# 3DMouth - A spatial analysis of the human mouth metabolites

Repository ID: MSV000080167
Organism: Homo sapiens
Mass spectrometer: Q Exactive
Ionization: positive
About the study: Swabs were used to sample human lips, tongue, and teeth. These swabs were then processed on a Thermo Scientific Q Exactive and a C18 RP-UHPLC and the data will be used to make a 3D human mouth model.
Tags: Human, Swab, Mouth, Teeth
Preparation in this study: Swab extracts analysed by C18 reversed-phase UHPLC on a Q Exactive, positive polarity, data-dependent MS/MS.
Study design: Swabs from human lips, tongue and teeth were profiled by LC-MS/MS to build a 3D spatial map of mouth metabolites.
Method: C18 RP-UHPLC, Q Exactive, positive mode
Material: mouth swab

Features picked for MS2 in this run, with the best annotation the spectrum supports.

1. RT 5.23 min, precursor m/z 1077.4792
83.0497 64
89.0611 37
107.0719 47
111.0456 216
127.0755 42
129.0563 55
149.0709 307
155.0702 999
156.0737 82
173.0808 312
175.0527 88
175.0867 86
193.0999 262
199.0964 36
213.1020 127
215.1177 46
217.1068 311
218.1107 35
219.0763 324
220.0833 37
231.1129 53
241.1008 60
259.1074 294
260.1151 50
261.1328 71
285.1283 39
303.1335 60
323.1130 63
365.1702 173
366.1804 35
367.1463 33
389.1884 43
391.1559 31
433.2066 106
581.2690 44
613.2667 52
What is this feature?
Unassigned.

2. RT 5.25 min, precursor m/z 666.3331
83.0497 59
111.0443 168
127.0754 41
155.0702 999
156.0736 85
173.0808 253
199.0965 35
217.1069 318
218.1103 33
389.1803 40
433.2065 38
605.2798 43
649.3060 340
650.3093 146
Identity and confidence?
Fragment formulas: 649.3060 C30H49O15+, 217.1069 C10H17O5+. Likely formula C30H48O15 ([M+NH4]+, ion C30H52NO15+). Class: Carboxylic acids and derivatives.
Possible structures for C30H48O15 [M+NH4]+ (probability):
O=C1CCCCC(=O)OCCOCCOC(=O)CCCCC(=O)OCCOCCOC(=O)CCCCC(=O)OCCOCCO1 (in silico): 0.21
something else: 0.79

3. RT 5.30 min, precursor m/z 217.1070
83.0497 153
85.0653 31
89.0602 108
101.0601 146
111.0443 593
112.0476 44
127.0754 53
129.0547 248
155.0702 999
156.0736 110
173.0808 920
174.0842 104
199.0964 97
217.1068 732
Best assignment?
The ion is C10H17O5+. Possibly formed in the source.

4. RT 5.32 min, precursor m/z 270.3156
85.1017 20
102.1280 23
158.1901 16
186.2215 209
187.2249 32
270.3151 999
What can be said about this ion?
The ion is C18H40N+. Class: Organonitrogen compounds.

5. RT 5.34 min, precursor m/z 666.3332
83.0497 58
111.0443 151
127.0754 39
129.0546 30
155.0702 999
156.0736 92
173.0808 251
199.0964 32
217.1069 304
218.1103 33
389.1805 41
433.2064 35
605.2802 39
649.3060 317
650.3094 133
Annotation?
Fragments: 649.3060 C30H49O15+, 217.1069 C10H17O5+, 173.0808 C8H13O4+. Likely formula C30H48O15 ([M+NH4]+, ion C30H52NO15+). Class: Carboxylic acids and derivatives.
Possible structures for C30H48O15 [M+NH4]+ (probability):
O=C1CCCCC(=O)OCCOCCOC(=O)CCCCC(=O)OCCOCCOC(=O)CCCCC(=O)OCCOCCO1 (in silico): 0.21
something else: 0.79

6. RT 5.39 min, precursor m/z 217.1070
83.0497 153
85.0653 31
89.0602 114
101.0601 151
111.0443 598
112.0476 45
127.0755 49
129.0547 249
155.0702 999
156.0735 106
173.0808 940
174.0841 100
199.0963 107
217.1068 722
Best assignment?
The ion is C10H17O5+. Possibly formed in the source.

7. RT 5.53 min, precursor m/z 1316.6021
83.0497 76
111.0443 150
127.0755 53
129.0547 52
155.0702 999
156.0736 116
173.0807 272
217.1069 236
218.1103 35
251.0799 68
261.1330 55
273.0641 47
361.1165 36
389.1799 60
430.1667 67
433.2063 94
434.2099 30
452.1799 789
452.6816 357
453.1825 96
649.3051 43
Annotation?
No confident match or formula.

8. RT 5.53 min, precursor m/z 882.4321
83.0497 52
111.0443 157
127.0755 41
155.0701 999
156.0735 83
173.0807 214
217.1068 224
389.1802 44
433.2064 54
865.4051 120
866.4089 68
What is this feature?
Likely formula C40H64O20 ([M+NH4]+, ion C40H68NO20+).
